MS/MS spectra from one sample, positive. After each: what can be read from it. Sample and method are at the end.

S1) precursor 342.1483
{63.062, 6}; {91.885, 11}; {118.135, 5} "C5H16N3+"; {140.053, 12} "C7H10NS+"; {167.107, 9} "C10H15O2+"; {175.897, 7}; {183.058, 100} "C8H11N2OS+"; {191.980, 6}; {196.096, 13} "C10H14NO3+"; {197.100, 18} "C11H17OS+"; {296.142, 21} "C14H22N3O2S+ (CH2O2 lost)"; {325.121, 76} "C15H21N2O4S+ (NH3 lost)"; {342.147, 19} "C15H24N3O4S+ precursor".
Likely formula C15H23N3O4S ([M+H]+, ion C15H24N3O4S+). Likely class: Carboxylic acids and derivatives. Elutes at 32.0 min.

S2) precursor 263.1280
{50.001, 3}; {71.954, 3}; {144.044, 9}; {185.095, 6} "C13H13O+ (C2H6O3 lost)"; {199.111, 9} "C14H15O+ (CH2O2 + H2O lost)"; {203.106, 5} "C13H15O2+ (C2H4O2 lost)"; {209.095, 4} "C15H13O+ (3 H2O lost)"; {217.086, 4} "C13H13O3+ (C2H6O lost)"; {217.122, 11} "C14H17O2+ (CH2O2 lost)"; {227.106, 11} "C15H15O2+ (2 H2O lost)"; {245.117, 100} "C15H17O3+ (H2O lost)"; {263.131, 6}.
Likely formula C15H18O4 ([M+H]+, ion C15H19O4+). Elutes at 32.0 min.

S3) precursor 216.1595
{57.071, 22} "C4H9+"; {85.065, 24} "C5H9O+"; {86.097, 100} "C5H12N+"; {91.883, 6}; {108.979, 4}; {132.102, 47} "C6H14NO2+ (C5H8O lost)"; {170.154, 5} "C10H20NO+ (CH2O2 lost)".
Likely formula C11H21NO3 ([M+H]+, ion C11H22NO3+). Likely class: Carboxylic acids and derivatives. Elutes at 32.1 min.
Ranked candidates for C11H21NO3 [M+H]+: 4-methyl-2-(3-methylbutanoylamino)pentanoic acid, CC(C)CC(=O)NC(CC(C)C)C(=O)O (in silico): 0.05; 4-methyl-2-(2-methylbutanoylamino)pentanoic acid, CCC(C)C(=O)NC(CC(C)C)C(=O)O: 0.05; not listed: 0.90

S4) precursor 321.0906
{51.043, 5}; {60.076, 5}; {92.996, 6}; {102.053, 6}; {156.011, 20} "C6H6NO2S+"; {174.022, 100} "C6H8NO3S+"; {198.064, 8}; {255.759, 6}; {257.074, 70} "C14H13N2OS+ (CH2O2 + H2O lost)"; {275.084, 100} "C14H15N2O2S+ (CH2O2 lost)".
Likely formula C15H16N2O4S ([M+H]+, ion C15H17N2O4S+). Likely class: Carboxylic acids and derivatives. Elutes at 32.3 min.
Ranked candidates for C15H16N2O4S [M+H]+: CC(O)c1nc(C(=O)NC(Cc2ccccc2)C(=O)O)cs1 (in silico): 0.19; not listed: 0.81

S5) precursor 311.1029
{56.925, 3}; {174.055, 8} "C10H8NO2+"; {180.132, 4}; {194.044, 85} "C9H8NO4+"; {221.108, 4} "C15H13N2+ (C2H2O4 lost)"; {249.101, 8} "C16H13N2O+ (CH2O3 lost)"; {272.968, 4}; {293.091, 100} "C17H13N2O3+ (H2O lost)".
Likely formula C17H14N2O4 ([M+H]+, ion C17H15N2O4+). Elutes at 32.2 min.

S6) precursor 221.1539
{61.029, 7} "C2H5O2+"; {67.055, 3}; {81.070, 3}; {91.055, 4} "C7H7+"; {117.070, 3}; {119.086, 4}; {121.064, 4}; {129.070, 4}; {133.101, 7} "C10H13+ (C4H8O2 lost)"; {143.085, 4} "C11H11+ (C3H10O2 lost)"; {145.101, 25} "C11H13+ (C3H8O2 lost)"; {159.117, 43} "C12H15+ (C2H6O2 lost)"; {161.132, 100} "C12H17+ (C2H4O2 lost)"; {163.112, 6} "C11H15O+ (C3H6O lost)"; {175.111, 4}; {175.148, 7} "C13H19+ (CH2O2 lost)"; {185.132, 37} "C14H17+ (2 H2O lost)"; {203.142, 72} "C14H19O+ (H2O lost)"; {221.153, 66} "C14H21O2+ precursor".
Likely formula C14H20O2 ([M+H]+, ion C14H21O2+). Elutes at 32.4 min.

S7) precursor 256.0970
{100.009, 3}; {139.972, 4}; {163.146, 4}; {168.114, 4}; {182.096, 74} "C13H12N+ (C2H2O3 lost)"; {210.090, 33} "C14H12NO+ (CH2O2 lost)"; {210.108, 4}; {224.047, 4}; {228.101, 100} "C14H14NO2+ (CO lost)".
Likely formula C15H13NO3 ([M+H]+, ion C15H14NO3+). Elutes at 32.1 min.
Ranked candidates for C15H13NO3 [M+H]+: O=Cc1ccc2n1C(Cc1ccccc1)C(=O)OC2: 0.31; not listed: 0.69

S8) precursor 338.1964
{53.046, 5}; {81.935, 5}; {91.883, 8}; {95.086, 8} "C7H11+"; {109.080, 6}; {136.040, 7} "C7H6NO2+"; {176.070, 9} "C10H10NO2+"; {177.163, 21} "C13H21+"; {203.051, 6}; {206.883, 8}; {212.176, 7}; {232.170, 7} "C15H22NO+"; {246.185, 25} "C16H24NO+ (C2H4O4 lost)"; {264.205, 6}; {274.179, 100} "C17H24NO2+ (CH2O2 + H2O lost)"; {313.347, 7}; {320.186, 15} "C18H26NO4+ (H2O lost)".
Likely formula C18H27NO5 ([M+H]+, ion C18H28NO5+). Elutes at 32.1 min.

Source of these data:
Sample origin: Streptomyces coelicolor
MS platform: Diones UltiMate 3000
Preparation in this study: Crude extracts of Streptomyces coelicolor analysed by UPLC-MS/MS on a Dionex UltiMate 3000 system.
Dataset: Streptomyces data August 2019
